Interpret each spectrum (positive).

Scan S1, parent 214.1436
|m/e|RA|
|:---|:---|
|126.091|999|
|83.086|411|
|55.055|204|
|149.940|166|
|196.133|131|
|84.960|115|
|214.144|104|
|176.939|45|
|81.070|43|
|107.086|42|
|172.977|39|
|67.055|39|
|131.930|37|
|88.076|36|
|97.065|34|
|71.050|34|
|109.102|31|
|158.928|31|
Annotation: Composition C11H20NO3+; not identified further. Estimated probability 1.00. Elutes at 165 s.
Annotated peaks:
55.055 C4H7+
81.070 C6H9+
83.086 C6H11+
107.086 C8H11+
126.091 C7H12NO+ (C4H8O2 lost)
196.133 C11H18NO2+ (H2O lost)
214.144 C11H20NO3+ precursor

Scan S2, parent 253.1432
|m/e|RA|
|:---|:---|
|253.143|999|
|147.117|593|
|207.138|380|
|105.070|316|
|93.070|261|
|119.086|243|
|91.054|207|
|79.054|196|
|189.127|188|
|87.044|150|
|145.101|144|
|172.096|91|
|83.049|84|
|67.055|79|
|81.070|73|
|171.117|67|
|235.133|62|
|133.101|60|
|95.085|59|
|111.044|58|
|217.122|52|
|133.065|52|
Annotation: Likely formula C14H20O4 ([M+H]+, ion C14H21O4+). Estimated probability 0.96. Elutes at 167 s.
Annotated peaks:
67.055 C5H7+
79.054 C6H7+
81.070 C6H9+
83.049 C5H7O+
87.044 C4H7O2+
91.054 C7H7+
93.070 C7H9+
95.085 C7H11+
105.070 C8H9+
111.044 C6H7O2+
119.086 C9H11+
133.065 C9H9O+
133.101 C10H13+
145.101 C11H13+
147.117 C11H15+
171.117 C13H15+ (CH6O4 lost)
189.127 C13H17O+ (CH2O2 + H2O lost)
207.138 C13H19O2+ (CH2O2 lost)
217.122 C14H17O2+ (2 H2O lost)
235.133 C14H19O3+ (H2O lost)
253.143 C14H21O4+ precursor
Ranked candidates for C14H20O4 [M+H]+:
19% 2-[3-(carboxymethyl)-1-adamantyl]acetic acid, O=C(O)CC12CC3CC(C1)CC(CC(=O)O)(C3)C2
5% O=C(O)CC1CC2CC1C1C(CC(=O)O)CCC21
4% 2-[1-(carboxymethyl)-2-adamantyl]acetic acid, O=C(O)CC1C2CC3CC(C2)CC1(CC(=O)O)C3
72% not listed

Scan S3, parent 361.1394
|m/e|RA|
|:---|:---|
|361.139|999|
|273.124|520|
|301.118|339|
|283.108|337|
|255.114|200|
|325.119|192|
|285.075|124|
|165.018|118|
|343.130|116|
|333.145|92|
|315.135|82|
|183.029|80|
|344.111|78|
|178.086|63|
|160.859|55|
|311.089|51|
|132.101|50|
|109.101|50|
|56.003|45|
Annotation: Likely formula C18H20N2O6 ([M+H]+, ion C18H21N2O6+). Estimated probability 0.72. Elutes at 173 s.
Annotated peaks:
109.101 C8H13+
132.101 C6H14NO2+
165.018 C8H5O4+
178.086 C10H12NO2+
183.029 C8H7O5+
255.114 C15H15N2O2+
273.124 C15H17N2O3+ (C3H4O3 lost)
283.108 C16H15N2O3+ (C2H6O3 lost)
285.075 C16H13O5+ (C2H8N2O lost)
301.118 C16H17N2O4+ (C2H4O2 lost)
315.135 C17H19N2O4+ (CH2O2 lost)
325.119 C18H17N2O4+ (2 H2O lost)
333.145 C17H21N2O5+ (CO lost)
344.111 C18H18NO6+ (NH3 lost)
361.139 C18H21N2O6+ precursor

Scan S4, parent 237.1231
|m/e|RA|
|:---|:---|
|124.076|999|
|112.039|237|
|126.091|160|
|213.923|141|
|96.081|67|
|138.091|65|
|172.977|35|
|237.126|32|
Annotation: Composition C12H17N2O3+; not identified further. Estimated probability 0.99. Elutes at 174 s.
Annotated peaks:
96.081 C6H10N+
112.039 C5H6NO2+
124.076 C7H10NO+
126.091 C7H12NO+
138.091 C8H12NO+ (C4H5NO2 lost)

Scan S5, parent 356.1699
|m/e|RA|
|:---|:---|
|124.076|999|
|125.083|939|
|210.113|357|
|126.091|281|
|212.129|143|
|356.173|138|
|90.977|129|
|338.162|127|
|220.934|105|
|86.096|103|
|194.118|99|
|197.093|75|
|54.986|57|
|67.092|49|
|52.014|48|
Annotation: Composition C17H26NO7+; not identified further. Estimated probability 0.97. Elutes at 178 s.
Annotated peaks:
86.096 C5H12N+
124.076 C7H10NO+
126.091 C7H12NO+
194.118 C11H16NO2+
210.113 C11H16NO3+
212.129 C11H18NO3+
356.173 C17H26NO7+ precursor

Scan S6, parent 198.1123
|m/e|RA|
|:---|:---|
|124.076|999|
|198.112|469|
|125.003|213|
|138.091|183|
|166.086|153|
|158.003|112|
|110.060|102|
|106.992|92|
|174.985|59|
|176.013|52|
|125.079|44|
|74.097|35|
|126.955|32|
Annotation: Composition C10H16NO3+; not identified further. Estimated probability 1.00. Elutes at 180 s.
Annotated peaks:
110.060 C6H8NO+ (C4H8O2 lost)
124.076 C7H10NO+ (C3H6O2 lost)
138.091 C8H12NO+ (C2H4O2 lost)
166.086 C9H12NO2+ (CH4O lost)
198.112 C10H16NO3+ precursor

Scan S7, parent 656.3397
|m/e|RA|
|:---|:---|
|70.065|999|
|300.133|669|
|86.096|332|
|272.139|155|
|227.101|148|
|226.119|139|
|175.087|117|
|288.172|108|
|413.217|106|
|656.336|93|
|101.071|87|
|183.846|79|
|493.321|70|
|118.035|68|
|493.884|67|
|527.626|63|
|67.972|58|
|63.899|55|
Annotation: Likely formula C32H45N7O8 ([M+H]+, ion C32H46N7O8+). Class: Polypeptides. Estimated probability 0.91. Elutes at 182 s.
Annotated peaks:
70.065 C4H8N+
86.096 C5H12N+
101.071 C4H9N2O+
175.087 C10H11N2O+
226.119 C10H16N3O3+
227.101 C8H13N5O3+•
272.139 C15H18N3O2+
288.172 C18H24O3+•
300.133 C14H16N6O2+•
656.336 C32H46N7O8+ precursor
Ranked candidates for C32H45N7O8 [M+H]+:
11% CC(C)CC(NC(=O)C(Cc1c[nH]c2ccc(O)cc12)NC(=O)C1CCCN1)C(=O)NC(CCC(N)=O)C(=O)N1CCCC1C(=O)O (in silico)
3% CCC(C)C(NC(=O)C(Cc1c[nH]c2ccc(O)cc12)NC(=O)C1CCCN1)C(=O)NC(CCC(N)=O)C(=O)N1CCCC1C(=O)O (in silico)
86% not listed

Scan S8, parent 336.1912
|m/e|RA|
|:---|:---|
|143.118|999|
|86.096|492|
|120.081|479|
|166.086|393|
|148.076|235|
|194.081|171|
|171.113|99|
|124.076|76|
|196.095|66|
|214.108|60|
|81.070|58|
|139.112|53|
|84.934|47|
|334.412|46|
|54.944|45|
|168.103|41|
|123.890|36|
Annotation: Likely formula C17H25N3O4 ([M+H]+, ion C17H26N3O4+). Estimated probability 0.96. Elutes at 182 s.
Annotated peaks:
81.070 C6H9+
86.096 C5H12N+
120.081 C8H10N+
124.076 C7H10NO+
139.112 C9H15O+
143.118 C7H15N2O+
148.076 C9H10NO+
166.086 C9H12NO2+
171.113 C8H15N2O2+
194.081 C10H12NO3+
Ranked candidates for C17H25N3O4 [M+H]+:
49% Gly-Ile-Phe, CCC(C)C(NC(=O)CN)C(=O)NC(Cc1ccccc1)C(=O)O
25% Gly-Leu-Phe, CC(C)CC(NC(=O)CN)C(=O)NC(Cc1ccccc1)C(=O)O
26% not listed

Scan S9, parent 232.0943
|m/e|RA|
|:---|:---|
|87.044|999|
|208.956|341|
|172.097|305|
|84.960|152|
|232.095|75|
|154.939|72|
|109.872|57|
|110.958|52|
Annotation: Composition C11H15NNaO3+; not identified further. This ion alone may not settle the call. Estimated probability 0.98. Elutes at 186 s.
Annotated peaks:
87.044 C4H7O2+
172.097 C8H14NO3+ (C3HNa lost)
232.095 C11H15NNaO3+ precursor

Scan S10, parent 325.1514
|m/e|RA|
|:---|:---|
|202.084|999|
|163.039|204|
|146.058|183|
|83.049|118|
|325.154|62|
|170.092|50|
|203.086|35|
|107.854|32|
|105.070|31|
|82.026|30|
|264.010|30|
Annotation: Composition C17H22N2NaO3+; not identified further. This ion alone may not settle the call. Estimated probability 0.91. Elutes at 192 s.
Annotated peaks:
83.049 C5H7O+
146.058 C7H9NNaO+
163.039 C9H7O3+
202.084 C10H13NNaO2+
325.154 C17H22N2NaO3+ precursor

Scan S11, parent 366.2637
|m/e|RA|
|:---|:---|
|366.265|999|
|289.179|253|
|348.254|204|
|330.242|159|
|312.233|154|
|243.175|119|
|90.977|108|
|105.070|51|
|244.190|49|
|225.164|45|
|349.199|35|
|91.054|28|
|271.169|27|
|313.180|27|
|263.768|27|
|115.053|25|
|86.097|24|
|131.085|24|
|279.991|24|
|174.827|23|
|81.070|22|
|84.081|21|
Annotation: Likely formula C21H35NO4 ([M+H]+, ion C21H36NO4+). Estimated probability 0.80. Elutes at 193 s.
Annotated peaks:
81.070 C6H9+
84.081 C5H10N+
86.097 C5H12N+
91.054 C7H7+
105.070 C8H9+
131.085 C10H11+
244.190 C13H26NO3+
271.169 C18H23O2+ (C3H13NO2 lost)
289.179 C18H25O3+ (C3H11NO lost)
312.233 C21H30NO+ (3 H2O lost)
330.242 C21H32NO2+ (2 H2O lost)
348.254 C21H34NO3+ (H2O lost)
366.265 C21H36NO4+ precursor

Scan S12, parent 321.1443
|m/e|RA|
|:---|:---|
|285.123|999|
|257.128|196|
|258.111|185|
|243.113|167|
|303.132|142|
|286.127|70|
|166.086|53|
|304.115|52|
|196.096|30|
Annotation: Likely formula C16H20N2O5 ([M+H]+, ion C16H21N2O5+). Estimated probability 0.89. Elutes at 194 s.
Annotated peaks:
166.086 C9H12NO2+
243.113 C14H15N2O2+ (C2H6O3 lost)
257.128 C15H17N2O2+ (CH2O2 + H2O lost)
285.123 C16H17N2O3+ (2 H2O lost)

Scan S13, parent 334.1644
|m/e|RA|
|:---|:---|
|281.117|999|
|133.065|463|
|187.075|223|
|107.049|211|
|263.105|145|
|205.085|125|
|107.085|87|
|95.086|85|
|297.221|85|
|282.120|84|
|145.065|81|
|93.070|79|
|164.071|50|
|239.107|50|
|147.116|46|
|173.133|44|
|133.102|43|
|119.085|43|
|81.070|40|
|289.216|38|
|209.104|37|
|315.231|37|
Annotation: Likely formula C18H20O5 ([M+NH4]+, ion C18H24NO5+). Estimated probability 0.94. Elutes at 197 s.
Annotated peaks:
81.070 C6H9+
93.070 C7H9+
95.086 C7H11+
107.049 C7H7O+
107.085 C8H11+
119.085 C9H11+
133.065 C9H9O+
133.102 C10H13+
145.065 C10H9O+
147.116 C11H15+
164.071 C9H10NO2+
173.133 C13H17+
187.075 C12H11O2+
205.085 C12H13O3+
239.107 C16H15O2+ (C2H9NO3 lost)
281.117 C18H17O3+ (2 H2O + NH3 lost)

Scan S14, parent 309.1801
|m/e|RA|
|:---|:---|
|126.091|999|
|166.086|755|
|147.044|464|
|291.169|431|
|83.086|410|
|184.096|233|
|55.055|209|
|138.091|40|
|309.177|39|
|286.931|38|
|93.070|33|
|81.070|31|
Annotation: Tentative composition C16H25N2O4+. Estimated probability 0.70. Elutes at 198 s.
Annotated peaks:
55.055 C4H7+
83.086 C6H11+
126.091 C7H12NO+
147.044 C9H7O2+
166.086 C9H12NO2+
184.096 C9H14NO3+

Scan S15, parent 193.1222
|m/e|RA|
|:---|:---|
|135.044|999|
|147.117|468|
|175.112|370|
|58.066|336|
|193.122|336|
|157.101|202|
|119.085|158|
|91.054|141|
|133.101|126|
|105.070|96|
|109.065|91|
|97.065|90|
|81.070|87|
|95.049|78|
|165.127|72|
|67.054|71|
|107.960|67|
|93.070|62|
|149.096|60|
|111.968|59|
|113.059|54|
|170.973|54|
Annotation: Composition C12H17O2+; not identified further. Estimated probability 1.00. Elutes at 202 s.
Annotated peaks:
67.054 C5H7+
81.070 C6H9+
91.054 C7H7+
93.070 C7H9+
95.049 C6H7O+ (C6H10O lost)
97.065 C6H9O+ (C6H8O lost)
105.070 C8H9+ (C4H8O2 lost)
109.065 C7H9O+ (C5H8O lost)
113.059 C6H9O2+ (C6H8 lost)
119.085 C9H11+ (C3H6O2 lost)
133.101 C10H13+ (C2H4O2 lost)
135.044 C8H7O2+ (C4H10 lost)
147.117 C11H15+ (CH2O2 lost)
149.096 C10H13O+ (C2H4O lost)
157.101 C12H13+ (2 H2O lost)
165.127 C11H17O+ (CO lost)
175.112 C12H15O+ (H2O lost)
193.122 C12H17O2+ precursor

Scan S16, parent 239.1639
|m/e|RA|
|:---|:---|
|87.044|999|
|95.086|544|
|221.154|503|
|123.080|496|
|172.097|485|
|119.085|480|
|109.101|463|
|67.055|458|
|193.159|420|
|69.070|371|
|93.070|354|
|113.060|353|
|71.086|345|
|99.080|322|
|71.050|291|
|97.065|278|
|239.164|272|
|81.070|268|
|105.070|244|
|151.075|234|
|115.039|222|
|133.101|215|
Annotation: Composition C14H23O3+; not identified further. Estimated probability 1.00. Elutes at 203 s.
Annotated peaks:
67.055 C5H7+
69.070 C5H9+
71.050 C4H7O+
71.086 C5H11+
81.070 C6H9+
87.044 C4H7O2+
93.070 C7H9+
95.086 C7H11+
97.065 C6H9O+
99.080 C6H11O+
105.070 C8H9+
109.101 C8H13+
113.060 C6H9O2+
115.039 C5H7O3+
119.085 C9H11+
123.080 C8H11O+
133.101 C10H13+
151.075 C9H11O2+ (C5H12O lost)
193.159 C13H21O+ (CH2O2 lost)
221.154 C14H21O2+ (H2O lost)
239.164 C14H23O3+ precursor

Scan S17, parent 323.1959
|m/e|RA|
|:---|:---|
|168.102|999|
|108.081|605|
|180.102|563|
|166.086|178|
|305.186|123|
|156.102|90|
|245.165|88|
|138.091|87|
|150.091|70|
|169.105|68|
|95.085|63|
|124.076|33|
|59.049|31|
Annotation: Tentative composition C17H27N2O4+. Estimated probability 0.64. Elutes at 204 s.
Annotated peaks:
95.085 C7H11+
108.081 C7H10N+
138.091 C8H12NO+
150.091 C9H12NO+
156.102 C8H14NO2+
166.086 C9H12NO2+
168.102 C9H14NO2+
180.102 C10H14NO2+
245.165 C15H21N2O+ (C2H6O3 lost)
305.186 C17H25N2O3+ (H2O lost)

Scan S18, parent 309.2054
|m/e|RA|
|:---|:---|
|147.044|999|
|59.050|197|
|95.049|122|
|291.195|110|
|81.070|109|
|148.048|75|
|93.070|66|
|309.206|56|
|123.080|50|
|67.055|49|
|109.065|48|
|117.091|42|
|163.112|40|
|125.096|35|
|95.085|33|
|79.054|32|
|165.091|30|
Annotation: Composition C18H29O4+; not identified further. May be an in-source fragment. Estimated probability 1.00. Elutes at 207 s.
Annotated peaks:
59.050 C3H7O+
67.055 C5H7+
81.070 C6H9+
93.070 C7H9+
95.049 C6H7O+
109.065 C7H9O+
117.091 C6H13O2+
123.080 C8H11O+
147.044 C9H7O2+
163.112 C11H15O+
291.195 C18H27O3+ (H2O lost)
309.206 C18H29O4+ precursor

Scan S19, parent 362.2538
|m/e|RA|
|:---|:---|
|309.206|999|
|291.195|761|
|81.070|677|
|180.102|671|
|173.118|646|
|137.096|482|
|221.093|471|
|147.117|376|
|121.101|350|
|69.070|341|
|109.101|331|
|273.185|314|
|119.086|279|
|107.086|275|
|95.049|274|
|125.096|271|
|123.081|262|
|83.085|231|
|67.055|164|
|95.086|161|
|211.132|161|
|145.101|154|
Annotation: Composition C18H36NO6+; not identified further. Estimated probability 1.00. Elutes at 207 s.
Annotated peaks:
67.055 C5H7+
69.070 C5H9+
81.070 C6H9+
83.085 C6H11+
95.049 C6H7O+
95.086 C7H11+
107.086 C8H11+
109.101 C8H13+
119.086 C9H11+
121.101 C9H13+
123.081 C8H11O+
125.096 C8H13O+
137.096 C9H13O+
145.101 C11H13+
147.117 C11H15+
173.118 C9H17O3+
180.102 C10H14NO2+
273.185 C18H25O2+ (H11NO4 lost)
291.195 C18H27O3+ (H9NO3 lost)
309.206 C18H29O4+ (2 H2O + NH3 lost)

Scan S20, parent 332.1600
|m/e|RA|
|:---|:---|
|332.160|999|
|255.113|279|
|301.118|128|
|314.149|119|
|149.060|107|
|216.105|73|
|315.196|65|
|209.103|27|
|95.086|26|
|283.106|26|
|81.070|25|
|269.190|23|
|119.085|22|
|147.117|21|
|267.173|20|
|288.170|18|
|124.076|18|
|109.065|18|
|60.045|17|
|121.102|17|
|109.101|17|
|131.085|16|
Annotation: Likely formula C17H21N3O4 ([M+H]+, ion C17H22N3O4+). Estimated probability 0.70. Elutes at 211 s.
Annotated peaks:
60.045 C2H6NO+
81.070 C6H9+
95.086 C7H11+
109.065 C7H9O+
109.101 C8H13+
119.085 C9H11+
121.102 C9H13+
124.076 C7H10NO+
131.085 C10H11+
147.117 C11H15+
149.060 C9H9O2+
255.113 C15H15N2O2+ (C2H7NO2 lost)
288.170 C16H22N3O2+ (CO2 lost)
301.118 C16H17N2O4+ (CH5N lost)
314.149 C17H20N3O3+ (H2O lost)
332.160 C17H22N3O4+ precursor

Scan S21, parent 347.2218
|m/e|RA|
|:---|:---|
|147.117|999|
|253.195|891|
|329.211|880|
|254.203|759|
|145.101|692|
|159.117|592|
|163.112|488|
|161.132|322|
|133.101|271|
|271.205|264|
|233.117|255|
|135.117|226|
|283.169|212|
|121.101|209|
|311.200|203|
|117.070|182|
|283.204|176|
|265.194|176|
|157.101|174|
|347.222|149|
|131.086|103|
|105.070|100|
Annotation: Composition C21H31O4+; not identified further. Class: Steroids and steroid derivatives. Estimated probability 0.99. Elutes at 213 s.
Annotated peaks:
105.070 C8H9+
117.070 C9H9+
121.101 C9H13+
131.086 C10H11+
133.101 C10H13+
135.117 C10H15+
145.101 C11H13+
147.117 C11H15+
157.101 C12H13+
159.117 C12H15+
161.132 C12H17+
163.112 C11H15O+
233.117 C14H17O3+
253.195 C19H25+ (C2H6O4 lost)
254.203 C19H26+•
271.205 C19H27O+ (C2H4O3 lost)
283.169 C19H23O2+ (C2H8O2 lost)
311.200 C21H27O2+ (2 H2O lost)
329.211 C21H29O3+ (H2O lost)
347.222 C21H31O4+ precursor

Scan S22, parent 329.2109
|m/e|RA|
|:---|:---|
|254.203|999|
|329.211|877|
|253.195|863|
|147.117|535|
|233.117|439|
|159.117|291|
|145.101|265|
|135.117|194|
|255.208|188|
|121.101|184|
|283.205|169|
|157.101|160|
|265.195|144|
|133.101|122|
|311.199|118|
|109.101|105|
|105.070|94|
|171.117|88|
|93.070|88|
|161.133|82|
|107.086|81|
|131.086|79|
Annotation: Composition C21H29O3+; not identified further. Class: Steroids and steroid derivatives. Estimated probability 1.00. Possibly an in-source product of S21. Elutes at 214 s.
Annotated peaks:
93.070 C7H9+
105.070 C8H9+
107.086 C8H11+
109.101 C8H13+
121.101 C9H13+
131.086 C10H11+
133.101 C10H13+
135.117 C10H15+
145.101 C11H13+
147.117 C11H15+
157.101 C12H13+
159.117 C12H15+
161.133 C12H17+
171.117 C13H15+
233.117 C14H17O3+ (C7H12 lost)
253.195 C19H25+ (C2H4O3 lost)
254.203 C19H26+•
265.195 C20H25+ (CH2O2 + H2O lost)
283.205 C20H27O+ (CH2O2 lost)
329.211 C21H29O3+ precursor

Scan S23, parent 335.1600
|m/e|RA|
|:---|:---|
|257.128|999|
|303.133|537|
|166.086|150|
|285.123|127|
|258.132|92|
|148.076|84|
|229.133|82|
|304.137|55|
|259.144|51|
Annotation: Likely formula C17H22N2O5 ([M+H]+, ion C17H23N2O5+). Estimated probability 0.95. Elutes at 214 s.
Annotated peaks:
148.076 C9H10NO+
166.086 C9H12NO2+
229.133 C14H17N2O+
257.128 C15H17N2O2+ (C2H6O3 lost)
259.144 C15H19N2O2+ (C2H4O3 lost)
285.123 C16H17N2O3+ (CH6O2 lost)
303.133 C16H19N2O4+ (CH4O lost)

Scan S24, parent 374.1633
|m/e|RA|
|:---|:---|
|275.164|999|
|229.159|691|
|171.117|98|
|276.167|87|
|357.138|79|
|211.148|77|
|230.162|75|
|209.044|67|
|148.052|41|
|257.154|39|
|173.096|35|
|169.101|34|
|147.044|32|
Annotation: Likely formula C17H24O6S ([M+NH4]+, ion C17H28NO6S+). Estimated probability 0.91. Elutes at 215 s.
Annotated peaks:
171.117 C13H15+
209.044 C10H9O5+
211.148 C16H19+
229.159 C16H21O+
275.164 C17H23O3+ (H5NO3S lost)
357.138 C17H25O6S+ (NH3 lost)

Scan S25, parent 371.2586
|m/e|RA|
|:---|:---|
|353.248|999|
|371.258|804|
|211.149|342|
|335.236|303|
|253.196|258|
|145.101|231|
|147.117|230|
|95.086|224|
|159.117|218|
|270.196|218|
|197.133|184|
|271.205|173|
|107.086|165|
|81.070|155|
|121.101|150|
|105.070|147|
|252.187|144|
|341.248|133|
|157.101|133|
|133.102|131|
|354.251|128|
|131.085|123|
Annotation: Level 3: related to the [M+H-2H2O]+ ion of 3a,4b,7a-trihydroxy-5b-cholanoic acid, CC(CCC(=O)O)C1CCC2C3C(O)CC4C(O)C(O)CCC4(C)C3CCC12C, with -H2 (-2.0157 Da). Ion formula C24H35O3+. The link is tentative. Elutes at 217 s.
Annotated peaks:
95.086 C7H11+
105.070 C8H9+
107.086 C8H11+
121.101 C9H13+
131.085 C10H11+
133.102 C10H13+
145.101 C11H13+
147.117 C11H15+
157.101 C12H13+
159.117 C12H15+
197.133 C15H17+
211.149 C16H19+
252.187 C19H24+•
253.196 C19H25+
335.236 C24H31O+ (2 H2O lost)
341.248 C23H33O2+ (CH2O lost)
353.248 C24H33O2+ (H2O lost)
371.258 C24H35O3+ precursor

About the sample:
Organism: Mus musculus
Acquired on: Q Exactive
Preparation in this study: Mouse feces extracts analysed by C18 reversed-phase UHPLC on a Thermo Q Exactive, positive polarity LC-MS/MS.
Sample: genotype: Fpr1 knockout; medium: high-fat diet; material: feces
Title: SEED - Fpr1
Accession: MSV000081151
